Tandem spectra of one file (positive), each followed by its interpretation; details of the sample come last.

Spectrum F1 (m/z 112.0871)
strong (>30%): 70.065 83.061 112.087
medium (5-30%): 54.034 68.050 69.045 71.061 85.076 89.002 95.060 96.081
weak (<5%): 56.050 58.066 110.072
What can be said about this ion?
Ion formula C5H10N3+; adduct and structure open. Elutes at 7.1 min.
Fragment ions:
  112.087: C5H10N3+ (precursor)
  95.060: C5H7N2+
  85.076: C4H9N2+
  83.061: C4H7N2+
  71.061: C3H7N2+
  70.065: C4H8N+
  69.045: C3H5N2+
  68.050: C4H6N+
  58.066: C3H8N+
  56.050: C3H6N+
  54.034: C3H4N+

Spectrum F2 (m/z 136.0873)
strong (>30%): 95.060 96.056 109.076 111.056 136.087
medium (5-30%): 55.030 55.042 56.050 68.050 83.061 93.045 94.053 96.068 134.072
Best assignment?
Ion formula C7H10N3+; adduct and structure open. Elutes at 7.2 min.
Fragment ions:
  136.087: C7H10N3+ (precursor)
  109.076: C6H9N2+
  96.056: C4H6N3+
  95.060: C5H7N2+
  94.053: C5H6N2+•
  93.045: C5H5N2+
  83.061: C4H7N2+
  68.050: C4H6N+
  56.050: C3H6N+
  55.030: C2H3N2+

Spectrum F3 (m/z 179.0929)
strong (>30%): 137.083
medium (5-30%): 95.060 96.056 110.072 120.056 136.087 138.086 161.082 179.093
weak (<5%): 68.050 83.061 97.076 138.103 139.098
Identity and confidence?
Ion formula C8H11N4O+; adduct and structure open. Elutes at 7.3 min.
Fragment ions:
  179.093: C8H11N4O+ (precursor)
  161.082: C8H9N4+
  137.083: C6H9N4+
  136.087: C7H10N3+
  120.056: C6H6N3+
  110.072: C5H8N3+
  96.056: C4H6N3+
  95.060: C5H7N2+
  68.050: C4H6N+

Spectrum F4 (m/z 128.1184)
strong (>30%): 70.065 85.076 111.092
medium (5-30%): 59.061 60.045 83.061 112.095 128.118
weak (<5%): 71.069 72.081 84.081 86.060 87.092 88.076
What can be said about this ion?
Ion formula C6H14N3+; adduct and structure open. Elutes at 7.3 min.
Ranked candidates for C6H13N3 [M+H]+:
  2-(2-methyl-4,5-dihydroimidazol-1-yl)ethanamine, CC1=NCCN1CCN, p=10%
  something else, p=90%
Fragment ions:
  128.118: C6H14N3+ (precursor)
  111.092: C6H11N2+
  85.076: C4H9N2+
  83.061: C4H7N2+
  70.065: C4H8N+
  59.061: C2H7N2+

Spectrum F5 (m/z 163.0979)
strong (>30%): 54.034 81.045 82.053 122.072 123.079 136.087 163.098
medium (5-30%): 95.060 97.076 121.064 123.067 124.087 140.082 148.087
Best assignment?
Ion formula C8H11N4+; adduct and structure open. Elutes at 7.3 min.
Fragment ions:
  163.098: C8H11N4+ (precursor)
  136.087: C7H10N3+
  124.087: C6H10N3+
  123.079: C6H9N3+•
  123.067: C5H7N4+
  122.072: C6H8N3+
  121.064: C6H7N3+•
  97.076: C5H9N2+
  95.060: C5H7N2+
  81.045: C4H5N2+
  54.034: C3H4N+

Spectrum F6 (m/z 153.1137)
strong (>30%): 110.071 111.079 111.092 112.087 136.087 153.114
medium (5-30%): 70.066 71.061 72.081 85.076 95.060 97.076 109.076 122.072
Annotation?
Ion formula C7H13N4+; adduct and structure open. Elutes at 7.3 min.
Fragment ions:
  153.114: C7H13N4+ (precursor)
  136.087: C7H10N3+
  122.072: C6H8N3+
  112.087: C5H10N3+
  111.092: C6H11N2+
  110.071: C5H8N3+
  109.076: C6H9N2+
  97.076: C5H9N2+
  95.060: C5H7N2+
  85.076: C4H9N2+
  72.081: C4H10N+
  71.061: C3H7N2+
  70.066: C4H8N+

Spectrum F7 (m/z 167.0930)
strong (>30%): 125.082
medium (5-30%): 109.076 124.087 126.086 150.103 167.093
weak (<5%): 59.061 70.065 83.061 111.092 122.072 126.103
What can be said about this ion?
Likely formula C7H10N4O ([M+H]+, ion C7H11N4O+). Elutes at 7.3 min.
Ranked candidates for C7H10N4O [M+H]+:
  CC(=O)Nc1nc(C)nc(C)n1 (in silico), p=6%
  CC(=O)Nc1nnc(C)c(C)n1 (in silico), p=5%
  N-[6-(methylamino)pyrimidin-4-yl]acetamide, CNc1cc(NC(C)=O)ncn1, p=4%
  something else, p=85%
Fragment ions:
  167.093: C7H11N4O+ (precursor)
  125.082: C5H9N4+
  124.087: C6H10N3+
  111.092: C6H11N2+
  109.076: C6H9N2+

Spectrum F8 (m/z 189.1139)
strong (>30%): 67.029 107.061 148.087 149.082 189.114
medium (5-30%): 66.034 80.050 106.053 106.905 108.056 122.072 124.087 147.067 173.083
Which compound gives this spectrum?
Tentative composition C10H13N4+. Elutes at 7.3 min.
Fragment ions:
  189.114: C10H13N4+ (precursor)
  173.083: C9H9N4+
  149.082: C7H9N4+
  148.087: C8H10N3+
  147.067: C7H7N4+
  124.087: C6H10N3+
  122.072: C6H8N3+
  108.056: C5H6N3+
  107.061: C6H7N2+
  80.050: C5H6N+
  67.029: C3H3N2+
  66.034: C4H4N+

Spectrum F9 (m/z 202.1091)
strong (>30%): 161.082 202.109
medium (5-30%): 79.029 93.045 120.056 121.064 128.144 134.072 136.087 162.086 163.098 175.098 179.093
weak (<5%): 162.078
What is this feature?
Ion formula C10H12N5+; adduct and structure open. Elutes at 7.4 min.
Fragment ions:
  202.109: C10H12N5+ (precursor)
  175.098: C9H11N4+
  163.098: C8H11N4+
  162.078: C7H8N5+
  161.082: C8H9N4+
  136.087: C7H10N3+
  134.072: C7H8N3+
  120.056: C6H6N3+
  93.045: C5H5N2+
  79.029: C4H3N2+

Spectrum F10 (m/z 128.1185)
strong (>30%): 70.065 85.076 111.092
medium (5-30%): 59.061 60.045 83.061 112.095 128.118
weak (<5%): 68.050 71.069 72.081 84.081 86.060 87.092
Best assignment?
Ion formula C6H14N3+; adduct and structure open. Elutes at 7.5 min.
Ranked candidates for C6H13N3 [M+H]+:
  2-(2-methyl-4,5-dihydroimidazol-1-yl)ethanamine, CC1=NCCN1CCN, p=10%
  something else, p=90%
Fragment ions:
  128.118: C6H14N3+ (precursor)
  111.092: C6H11N2+
  87.092: C4H11N2+
  85.076: C4H9N2+
  83.061: C4H7N2+
  70.065: C4H8N+
  59.061: C2H7N2+

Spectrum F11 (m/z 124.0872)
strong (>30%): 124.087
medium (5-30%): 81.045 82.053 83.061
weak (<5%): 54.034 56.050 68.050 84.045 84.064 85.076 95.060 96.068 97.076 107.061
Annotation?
Ion formula C6H10N3+; adduct and structure open. Elutes at 7.5 min.
Fragment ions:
  124.087: C6H10N3+ (precursor)
  107.061: C6H7N2+
  97.076: C5H9N2+
  83.061: C4H7N2+
  81.045: C4H5N2+
  56.050: C3H6N+
  54.034: C3H4N+

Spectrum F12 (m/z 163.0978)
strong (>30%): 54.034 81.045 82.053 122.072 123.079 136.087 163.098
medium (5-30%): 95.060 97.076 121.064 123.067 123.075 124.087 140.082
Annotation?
Ion formula C8H11N4+; adduct and structure open. Elutes at 7.5 min.
Fragment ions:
  163.098: C8H11N4+ (precursor)
  136.087: C7H10N3+
  124.087: C6H10N3+
  123.079: C6H9N3+•
  123.067: C5H7N4+
  122.072: C6H8N3+
  97.076: C5H9N2+
  95.060: C5H7N2+
  81.045: C4H5N2+
  54.034: C3H4N+

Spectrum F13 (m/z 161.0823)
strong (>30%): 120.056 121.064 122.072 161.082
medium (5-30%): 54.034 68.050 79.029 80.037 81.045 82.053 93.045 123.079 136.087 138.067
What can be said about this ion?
Ion formula C8H9N4+; adduct and structure open. Elutes at 7.5 min.
Fragment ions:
  161.082: C8H9N4+ (precursor)
  122.072: C6H8N3+
  121.064: C6H7N3+•
  120.056: C6H6N3+
  93.045: C5H5N2+
  81.045: C4H5N2+
  80.037: C4H4N2+•
  79.029: C4H3N2+
  68.050: C4H6N+
  54.034: C3H4N+

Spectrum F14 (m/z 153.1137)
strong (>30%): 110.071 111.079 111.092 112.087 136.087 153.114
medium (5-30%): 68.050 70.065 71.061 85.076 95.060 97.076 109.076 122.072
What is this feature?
Ion formula C7H13N4+; adduct and structure open. Elutes at 7.5 min.
Fragment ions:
  153.114: C7H13N4+ (precursor)
  136.087: C7H10N3+
  122.072: C6H8N3+
  112.087: C5H10N3+
  111.092: C6H11N2+
  110.071: C5H8N3+
  109.076: C6H9N2+
  97.076: C5H9N2+
  95.060: C5H7N2+
  85.076: C4H9N2+
  71.061: C3H7N2+
  70.065: C4H8N+
  68.050: C4H6N+

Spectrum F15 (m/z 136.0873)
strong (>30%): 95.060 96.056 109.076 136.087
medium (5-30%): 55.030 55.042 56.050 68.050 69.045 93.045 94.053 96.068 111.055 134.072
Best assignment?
Ion formula C7H10N3+; adduct and structure open. Elutes at 7.5 min.
Fragment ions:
  136.087: C7H10N3+ (precursor)
  109.076: C6H9N2+
  96.056: C4H6N3+
  95.060: C5H7N2+
  94.053: C5H6N2+•
  93.045: C5H5N2+
  69.045: C3H5N2+
  68.050: C4H6N+
  56.050: C3H6N+
  55.030: C2H3N2+

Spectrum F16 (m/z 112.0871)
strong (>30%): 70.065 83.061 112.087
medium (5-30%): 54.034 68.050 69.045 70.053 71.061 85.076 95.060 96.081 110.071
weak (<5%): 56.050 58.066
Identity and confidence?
Ion formula C5H10N3+; adduct and structure open. Elutes at 7.5 min.
Fragment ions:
  112.087: C5H10N3+ (precursor)
  95.060: C5H7N2+
  85.076: C4H9N2+
  83.061: C4H7N2+
  71.061: C3H7N2+
  70.065: C4H8N+
  69.045: C3H5N2+
  68.050: C4H6N+
  58.066: C3H8N+
  56.050: C3H6N+
  54.034: C3H4N+

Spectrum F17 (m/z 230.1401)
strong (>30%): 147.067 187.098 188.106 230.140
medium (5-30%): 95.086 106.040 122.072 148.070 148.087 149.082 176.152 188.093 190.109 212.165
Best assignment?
Ion formula C12H16N5+; adduct and structure open. This ion alone may not settle the call. Elutes at 7.6 min.
Fragment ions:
  230.140: C12H16N5+ (precursor)
  188.106: C10H12N4+•
  188.093: C9H10N5+
  187.098: C10H11N4+
  149.082: C7H9N4+
  148.087: C8H10N3+
  147.067: C7H7N4+
  122.072: C6H8N3+
  106.040: C5H4N3+
  95.086: C7H11+

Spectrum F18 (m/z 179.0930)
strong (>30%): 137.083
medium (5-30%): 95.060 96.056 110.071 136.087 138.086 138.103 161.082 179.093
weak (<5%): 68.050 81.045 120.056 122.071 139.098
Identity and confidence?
Ion formula C8H11N4O+; adduct and structure open. Elutes at 7.6 min.
Fragment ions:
  179.093: C8H11N4O+ (precursor)
  161.082: C8H9N4+
  137.083: C6H9N4+
  136.087: C7H10N3+
  120.056: C6H6N3+
  110.071: C5H8N3+
  96.056: C4H6N3+
  95.060: C5H7N2+
  81.045: C4H5N2+
  68.050: C4H6N+

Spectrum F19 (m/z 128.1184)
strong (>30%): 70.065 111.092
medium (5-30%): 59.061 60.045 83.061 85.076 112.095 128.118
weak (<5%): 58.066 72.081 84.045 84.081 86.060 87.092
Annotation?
Ion formula C6H14N3+; adduct and structure open. Elutes at 7.6 min.
Ranked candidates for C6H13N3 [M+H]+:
  2-(2-methyl-4,5-dihydroimidazol-1-yl)ethanamine, CC1=NCCN1CCN, p=10%
  something else, p=90%
Fragment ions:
  128.118: C6H14N3+ (precursor)
  111.092: C6H11N2+
  85.076: C4H9N2+
  84.081: C5H10N+
  83.061: C4H7N2+
  70.065: C4H8N+
  59.061: C2H7N2+

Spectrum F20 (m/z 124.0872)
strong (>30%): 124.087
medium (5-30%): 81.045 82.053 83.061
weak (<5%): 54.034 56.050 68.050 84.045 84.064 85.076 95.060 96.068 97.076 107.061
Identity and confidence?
Ion formula C6H10N3+; adduct and structure open. Elutes at 7.6 min.
Fragment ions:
  124.087: C6H10N3+ (precursor)
  107.061: C6H7N2+
  97.076: C5H9N2+
  83.061: C4H7N2+
  81.045: C4H5N2+
  56.050: C3H6N+
  54.034: C3H4N+

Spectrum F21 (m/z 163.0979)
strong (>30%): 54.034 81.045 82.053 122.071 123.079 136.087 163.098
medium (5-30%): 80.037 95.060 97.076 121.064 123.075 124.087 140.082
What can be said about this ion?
Ion formula C8H11N4+; adduct and structure open. Elutes at 7.6 min.
Fragment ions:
  163.098: C8H11N4+ (precursor)
  136.087: C7H10N3+
  124.087: C6H10N3+
  123.079: C6H9N3+•
  122.071: C6H8N3+
  97.076: C5H9N2+
  95.060: C5H7N2+
  81.045: C4H5N2+
  54.034: C3H4N+

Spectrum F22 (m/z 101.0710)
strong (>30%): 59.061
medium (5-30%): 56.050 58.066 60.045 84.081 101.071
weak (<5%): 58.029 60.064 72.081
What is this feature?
Likely formula C4H8N2O ([M+H]+, ion C4H9N2O+). Elutes at 7.7 min.
Fragment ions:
  101.071: C4H9N2O+ (precursor)
  60.045: C2H6NO+
  59.061: C2H7N2+
  58.066: C3H8N+
  56.050: C3H6N+

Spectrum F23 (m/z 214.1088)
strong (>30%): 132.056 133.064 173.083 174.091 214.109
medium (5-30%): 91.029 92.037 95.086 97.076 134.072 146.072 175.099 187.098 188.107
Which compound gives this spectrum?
Ion formula C11H12N5+; adduct and structure open. Elutes at 7.7 min.
Fragment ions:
  214.109: C11H12N5+ (precursor)
  188.107: C10H12N4+•
  187.098: C10H11N4+
  175.099: C9H11N4+
  174.091: C9H10N4+•
  173.083: C9H9N4+
  146.072: C8H8N3+
  134.072: C7H8N3+
  133.064: C7H7N3+•
  132.056: C7H6N3+
  97.076: C5H9N2+
  92.037: C5H4N2+•
  91.029: C5H3N2+

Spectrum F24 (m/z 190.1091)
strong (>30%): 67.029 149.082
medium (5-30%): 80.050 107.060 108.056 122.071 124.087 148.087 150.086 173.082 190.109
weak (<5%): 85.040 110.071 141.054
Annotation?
Ion formula C9H12N5+; adduct and structure open. Elutes at 7.7 min.
Fragment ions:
  190.109: C9H12N5+ (precursor)
  173.082: C9H9N4+
  149.082: C7H9N4+
  148.087: C8H10N3+
  124.087: C6H10N3+
  122.071: C6H8N3+
  110.071: C5H8N3+
  108.056: C5H6N3+
  107.060: C6H7N2+
  80.050: C5H6N+
  67.029: C3H3N2+

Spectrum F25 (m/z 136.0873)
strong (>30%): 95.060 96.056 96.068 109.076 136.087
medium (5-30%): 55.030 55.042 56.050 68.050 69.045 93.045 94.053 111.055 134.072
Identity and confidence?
Ion formula C7H10N3+; adduct and structure open. Elutes at 7.7 min.
Fragment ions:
  136.087: C7H10N3+ (precursor)
  109.076: C6H9N2+
  96.056: C4H6N3+
  95.060: C5H7N2+
  94.053: C5H6N2+•
  93.045: C5H5N2+
  69.045: C3H5N2+
  68.050: C4H6N+
  56.050: C3H6N+
  55.030: C2H3N2+

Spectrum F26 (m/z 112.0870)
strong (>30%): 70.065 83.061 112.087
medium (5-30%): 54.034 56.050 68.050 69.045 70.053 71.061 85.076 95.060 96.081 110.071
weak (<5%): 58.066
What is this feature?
Ion formula C5H10N3+; adduct and structure open. Elutes at 7.7 min.
Fragment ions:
  112.087: C5H10N3+ (precursor)
  95.060: C5H7N2+
  85.076: C4H9N2+
  83.061: C4H7N2+
  71.061: C3H7N2+
  70.065: C4H8N+
  69.045: C3H5N2+
  68.050: C4H6N+
  58.066: C3H8N+
  56.050: C3H6N+
  54.034: C3H4N+

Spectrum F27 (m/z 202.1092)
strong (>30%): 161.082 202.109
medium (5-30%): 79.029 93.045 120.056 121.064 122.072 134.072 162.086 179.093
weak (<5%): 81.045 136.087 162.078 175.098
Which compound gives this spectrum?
Ion formula C10H12N5+; adduct and structure open. Elutes at 7.7 min.
Fragment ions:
  202.109: C10H12N5+ (precursor)
  175.098: C9H11N4+
  161.082: C8H9N4+
  134.072: C7H8N3+
  122.072: C6H8N3+
  120.056: C6H6N3+
  93.045: C5H5N2+
  79.029: C4H3N2+

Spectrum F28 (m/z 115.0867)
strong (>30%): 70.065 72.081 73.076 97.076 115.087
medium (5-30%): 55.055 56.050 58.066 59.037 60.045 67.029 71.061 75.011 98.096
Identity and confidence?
Likely formula C5H10N2O ([M+H]+, ion C5H11N2O+). Elutes at 7.8 min.
Fragment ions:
  115.087: C5H11N2O+ (precursor)
  97.076: C5H9N2+
  73.076: C3H9N2+
  72.081: C4H10N+
  71.061: C3H7N2+
  70.065: C4H8N+
  67.029: C3H3N2+
  60.045: C2H6NO+
  58.066: C3H8N+
  56.050: C3H6N+
  55.055: C4H7+

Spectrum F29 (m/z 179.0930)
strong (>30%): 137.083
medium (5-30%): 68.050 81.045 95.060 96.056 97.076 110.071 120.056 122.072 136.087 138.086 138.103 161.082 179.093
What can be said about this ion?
Ion formula C8H11N4O+; adduct and structure open. Elutes at 7.8 min.
Fragment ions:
  179.093: C8H11N4O+ (precursor)
  161.082: C8H9N4+
  137.083: C6H9N4+
  136.087: C7H10N3+
  122.072: C6H8N3+
  120.056: C6H6N3+
  110.071: C5H8N3+
  97.076: C5H9N2+
  96.056: C4H6N3+
  95.060: C5H7N2+
  81.045: C4H5N2+
  68.050: C4H6N+

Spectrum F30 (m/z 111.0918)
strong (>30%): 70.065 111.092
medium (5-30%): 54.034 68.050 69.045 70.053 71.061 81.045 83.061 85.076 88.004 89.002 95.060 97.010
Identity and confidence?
Ion formula C6H11N2+; adduct and structure open. Elutes at 7.8 min.
Fragment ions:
  111.092: C6H11N2+ (precursor)
  95.060: C5H7N2+
  85.076: C4H9N2+
  83.061: C4H7N2+
  81.045: C4H5N2+
  71.061: C3H7N2+
  70.065: C4H8N+
  69.045: C3H5N2+
  68.050: C4H6N+
  54.034: C3H4N+

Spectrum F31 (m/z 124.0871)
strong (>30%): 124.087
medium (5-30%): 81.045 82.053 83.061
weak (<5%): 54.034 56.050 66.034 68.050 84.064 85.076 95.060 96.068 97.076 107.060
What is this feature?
Ion formula C6H10N3+; adduct and structure open. Elutes at 7.8 min.
Fragment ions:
  124.087: C6H10N3+ (precursor)
  107.060: C6H7N2+
  97.076: C5H9N2+
  83.061: C4H7N2+
  81.045: C4H5N2+
  68.050: C4H6N+
  56.050: C3H6N+
  54.034: C3H4N+

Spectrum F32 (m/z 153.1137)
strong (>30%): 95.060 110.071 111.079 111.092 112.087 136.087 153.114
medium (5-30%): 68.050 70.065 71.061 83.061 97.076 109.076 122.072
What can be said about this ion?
Ion formula C7H13N4+; adduct and structure open. Elutes at 7.8 min.
Fragment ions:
  153.114: C7H13N4+ (precursor)
  136.087: C7H10N3+
  122.072: C6H8N3+
  112.087: C5H10N3+
  111.092: C6H11N2+
  110.071: C5H8N3+
  109.076: C6H9N2+
  97.076: C5H9N2+
  95.060: C5H7N2+
  83.061: C4H7N2+
  71.061: C3H7N2+
  70.065: C4H8N+
  68.050: C4H6N+

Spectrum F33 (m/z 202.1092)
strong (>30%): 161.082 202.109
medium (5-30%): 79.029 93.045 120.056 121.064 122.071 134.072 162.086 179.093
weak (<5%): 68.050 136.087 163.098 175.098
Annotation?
Ion formula C10H12N5+; adduct and structure open. Elutes at 7.9 min.
Fragment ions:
  202.109: C10H12N5+ (precursor)
  175.098: C9H11N4+
  163.098: C8H11N4+
  161.082: C8H9N4+
  134.072: C7H8N3+
  122.071: C6H8N3+
  120.056: C6H6N3+
  93.045: C5H5N2+
  79.029: C4H3N2+

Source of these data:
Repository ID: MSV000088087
